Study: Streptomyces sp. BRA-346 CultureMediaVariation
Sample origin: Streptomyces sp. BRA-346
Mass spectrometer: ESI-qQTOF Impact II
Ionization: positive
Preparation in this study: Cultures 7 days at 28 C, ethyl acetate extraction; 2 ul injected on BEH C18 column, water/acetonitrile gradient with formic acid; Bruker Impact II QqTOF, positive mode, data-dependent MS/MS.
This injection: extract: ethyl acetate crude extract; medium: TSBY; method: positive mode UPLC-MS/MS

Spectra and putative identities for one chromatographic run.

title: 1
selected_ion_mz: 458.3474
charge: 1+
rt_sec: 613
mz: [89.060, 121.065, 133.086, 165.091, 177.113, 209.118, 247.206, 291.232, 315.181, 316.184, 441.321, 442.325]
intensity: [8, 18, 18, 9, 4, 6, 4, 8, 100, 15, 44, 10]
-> Ion C25H48NO6+, likely [M+NH4]+ of C25H44O6; structure open.
Fragment ions: 121.065: C8H9O+; 165.091: C10H13O2+; 209.118: C12H17O3+; 315.181: C16H27O6+; 441.321: C25H45O6+
Ranked candidates for C25H44O6 [M+NH4]+: CCCCCCC(C)(C)c1ccc(OCCOCCOCCOCCOCCO)cc1 (0.50); CCCCCCCCCc1ccc(OCCOCCOCCOCCOCCO)cc1 (0.06); CCC(C)CCC(CC)c1ccc(OCCOCCOCCOCCOCCO)cc1 (0.04); CCCCCC(C)(CC)c1ccc(OCCOCCOCCOCCOCCO)cc1 (0.04); other (0.36)

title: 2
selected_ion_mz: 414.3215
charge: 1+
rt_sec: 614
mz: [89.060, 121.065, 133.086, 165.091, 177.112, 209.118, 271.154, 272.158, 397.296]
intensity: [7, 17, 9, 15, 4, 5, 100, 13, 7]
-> Composition C23H44NO5+; not identified further.
Fragment ions: 121.065: C8H9O+; 165.091: C10H13O2+; 209.118: C12H17O3+; 271.154: C14H23O5+; 397.296: C23H41O5+

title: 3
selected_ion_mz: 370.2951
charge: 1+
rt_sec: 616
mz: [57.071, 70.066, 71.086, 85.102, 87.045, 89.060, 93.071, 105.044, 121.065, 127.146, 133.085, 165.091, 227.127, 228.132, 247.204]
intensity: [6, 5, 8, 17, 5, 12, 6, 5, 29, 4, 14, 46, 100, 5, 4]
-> Composition C21H40NO4+; not identified further. Class: Phenol ethers.
Fragment ions: 71.086: C5H11+; 85.102: C6H13+; 87.045: C4H7O2+; 93.071: C7H9+; 121.065: C8H9O+; 165.091: C10H13O2+; 227.127: C12H19O4+

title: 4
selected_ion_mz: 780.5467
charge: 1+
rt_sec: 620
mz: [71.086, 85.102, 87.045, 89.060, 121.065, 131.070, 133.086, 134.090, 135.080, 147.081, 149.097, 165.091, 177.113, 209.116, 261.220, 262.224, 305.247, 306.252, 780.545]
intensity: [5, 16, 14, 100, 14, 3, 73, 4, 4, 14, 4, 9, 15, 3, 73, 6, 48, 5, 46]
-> Ion C40H78NO13+, likely [M+NH4]+ of C40H74O13; structure open.
Fragment ions: 71.086: C5H11+; 85.102: C6H13+; 87.045: C4H7O2+; 89.060: C4H9O2+; 121.065: C8H9O+; 133.086: C6H13O3+; 147.081: C10H11O+; 165.091: C10H13O2+; 177.113: C8H17O4+; 261.220: C18H29O+; 305.247: C20H33O2+; 780.545: C40H78NO13+ (precursor)
Ranked candidates for C40H74O13 [M+NH4]+: CCCCCCCCCCc1ccc(OCCOCCOCCOCCOCCOCCOCCOCCOCCOCCOCCOCCO)cc1 (in silico) (0.13); other (0.87)

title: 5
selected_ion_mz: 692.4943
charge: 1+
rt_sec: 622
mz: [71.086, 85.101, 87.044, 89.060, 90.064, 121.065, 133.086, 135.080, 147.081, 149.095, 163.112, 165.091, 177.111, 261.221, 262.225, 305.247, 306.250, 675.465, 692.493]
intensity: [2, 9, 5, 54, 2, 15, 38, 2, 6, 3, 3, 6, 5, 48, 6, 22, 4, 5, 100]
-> Ion C36H70NO11+, likely [M+NH4]+ of C36H66O11; structure open.
Fragment ions: 71.086: C5H11+; 85.101: C6H13+; 87.044: C4H7O2+; 89.060: C4H9O2+; 121.065: C8H9O+; 133.086: C6H13O3+; 135.080: C9H11O+; 147.081: C10H11O+; 149.095: C10H13O+; 163.112: C11H15O+; 165.091: C10H13O2+; 177.111: C8H17O4+; 261.221: C18H29O+; 305.247: C20H33O2+; 675.465: C36H67O11+; 692.493: C36H70NO11+ (precursor)
Ranked candidates for C36H66O11 [M+NH4]+: CCCCCCCCCCc1ccc(OCCOCCOCCOCCOCCOCCOCCOCCOCCOCCO)cc1 (in silico) (0.11); CCCCCCCCCCc1ccccc1OCCOCCOCCOCCOCCOCCOCCOCCOCCOCCO (0.03); other (0.86)

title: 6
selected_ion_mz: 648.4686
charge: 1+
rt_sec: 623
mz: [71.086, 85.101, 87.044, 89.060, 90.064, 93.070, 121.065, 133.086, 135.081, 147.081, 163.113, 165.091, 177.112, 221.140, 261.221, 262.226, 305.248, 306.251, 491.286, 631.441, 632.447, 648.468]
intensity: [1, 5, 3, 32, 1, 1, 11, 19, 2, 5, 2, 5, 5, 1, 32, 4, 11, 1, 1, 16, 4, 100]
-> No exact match. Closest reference: Nonoxynol-9, CCCCCCCCCc1ccc(OCCOCCOCCOCCOCCOCCOCCOCCOCCO)cc1 ([M+NH4]+ 634.4525), shifted by +14.0157 (+CH2). Likely C34H62O10, observed as [M+NH4]+. Most simply one more CH2 (methylated form or homolog), position undetermined. The link is tentative.
Fragment ions: 71.086: C5H11+; 85.101: C6H13+; 87.044: C4H7O2+; 93.070: C7H9+; 121.065: C8H9O+; 135.081: C9H11O+; 147.081: C10H11O+; 163.113: C11H15O+; 165.091: C10H13O2+; 261.221: C18H29O+; 305.248: C20H33O2+; 491.286: C24H43O10+; 631.441: C34H63O10+; 648.468: C34H66NO10+ (precursor)

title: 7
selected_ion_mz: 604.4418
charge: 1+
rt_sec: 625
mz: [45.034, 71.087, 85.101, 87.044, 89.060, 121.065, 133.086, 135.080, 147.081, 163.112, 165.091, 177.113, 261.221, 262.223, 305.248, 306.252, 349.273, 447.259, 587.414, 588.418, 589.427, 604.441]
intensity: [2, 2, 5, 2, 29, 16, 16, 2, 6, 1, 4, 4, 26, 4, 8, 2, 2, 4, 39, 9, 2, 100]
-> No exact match. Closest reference: Nonoxynol-9, CCCCCCCCCc1ccc(OCCOCCOCCOCCOCCOCCOCCOCCOCCO)cc1 ([M+NH4]+ 634.4525), shifted by -30.0106 (-CH2O). Ion C32H62NO9+, neutral C32H58O9. The link is tentative.
Fragment ions: 85.101: C6H13+; 87.044: C4H7O2+; 121.065: C8H9O+; 135.080: C9H11O+; 147.081: C10H11O+; 163.112: C11H15O+; 165.091: C10H13O2+; 261.221: C18H29O+; 305.248: C20H33O2+; 587.414: C32H59O9+; 604.441: C32H62NO9+ (precursor)

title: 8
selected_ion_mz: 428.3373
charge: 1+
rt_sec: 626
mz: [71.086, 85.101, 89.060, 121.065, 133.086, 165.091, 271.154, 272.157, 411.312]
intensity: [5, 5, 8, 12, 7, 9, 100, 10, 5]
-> Composition C24H46NO5+; not identified further.
Fragment ions: 71.086: C5H11+; 85.101: C6H13+; 121.065: C8H9O+; 165.091: C10H13O2+; 271.154: C14H23O5+; 411.312: C24H43O5+

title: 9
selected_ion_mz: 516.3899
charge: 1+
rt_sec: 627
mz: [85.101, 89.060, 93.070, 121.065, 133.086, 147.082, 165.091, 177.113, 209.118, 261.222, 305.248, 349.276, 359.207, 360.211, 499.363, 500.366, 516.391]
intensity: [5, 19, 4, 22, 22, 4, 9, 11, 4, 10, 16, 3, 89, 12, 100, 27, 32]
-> Ion C28H54NO7+, likely [M+NH4]+ of C28H50O7; structure open. Class: Benzene and substituted derivatives.
Fragment ions: 85.101: C6H13+; 121.065: C8H9O+; 165.091: C10H13O2+; 261.222: C18H29O+; 359.207: C18H31O7+; 499.363: C28H51O7+; 516.391: C28H54NO7+ (precursor)
Ranked candidates for C28H50O7 [M+NH4]+: CCCCCCCCCCc1ccc(OCCOCCOCCOCCOCCOCCO)cc1 (0.08); CCCCCCCC(C)(C)c1ccc(OCCOCCOCCOCCOCCOCCO)cc1 (in silico) (0.03); other (0.89)

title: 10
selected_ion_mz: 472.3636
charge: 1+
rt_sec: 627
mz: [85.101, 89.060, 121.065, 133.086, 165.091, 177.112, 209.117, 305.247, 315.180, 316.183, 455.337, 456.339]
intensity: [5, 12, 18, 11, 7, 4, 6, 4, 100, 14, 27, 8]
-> Ion C26H50NO6+, likely [M+NH4]+ of C26H46O6; structure open. Class: Benzene and substituted derivatives.
Fragment ions: 85.101: C6H13+; 121.065: C8H9O+; 165.091: C10H13O2+; 209.117: C12H17O3+; 315.180: C16H27O6+; 455.337: C26H47O6+

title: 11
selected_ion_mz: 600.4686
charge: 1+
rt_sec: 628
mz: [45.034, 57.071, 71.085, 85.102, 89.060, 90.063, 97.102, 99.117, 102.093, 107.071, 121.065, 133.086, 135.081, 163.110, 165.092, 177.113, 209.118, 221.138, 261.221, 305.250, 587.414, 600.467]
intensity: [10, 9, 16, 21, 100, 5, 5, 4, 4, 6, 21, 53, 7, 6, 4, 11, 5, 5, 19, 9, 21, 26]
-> [M+NH4]+ of C30H62O10. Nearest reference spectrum Polidocanol, C(COCCOCCO)OCCOCCOCCOCCOCCOCCOCCCCCCCCCCCC; the fit is partial, so an isomer is as likely. Branching and double-bond position are not determined by this spectrum.
Fragment ions: 45.034: C2H5O+; 57.071: C4H9+; 71.085: C5H11+; 85.102: C6H13+; 89.060: C4H9O2+; 97.102: C7H13+; 99.117: C7H15+; 107.071: C4H11O3+; 133.086: C6H13O3+; 177.113: C8H17O4+; 221.138: C10H21O5+; 600.467: C30H66NO10+ (precursor)

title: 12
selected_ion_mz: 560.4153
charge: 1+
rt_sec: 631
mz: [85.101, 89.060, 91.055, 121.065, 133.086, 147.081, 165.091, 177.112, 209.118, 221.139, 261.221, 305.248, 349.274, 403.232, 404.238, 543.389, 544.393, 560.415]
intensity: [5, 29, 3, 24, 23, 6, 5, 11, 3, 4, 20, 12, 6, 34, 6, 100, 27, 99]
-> Ion C30H58NO8+, likely [M+NH4]+ of C30H54O8; structure open.
Fragment ions: 85.101: C6H13+; 121.065: C8H9O+; 147.081: C10H11O+; 165.091: C10H13O2+; 261.221: C18H29O+; 305.248: C20H33O2+; 403.232: C20H35O8+; 543.389: C30H55O8+; 560.415: C30H58NO8+ (precursor)
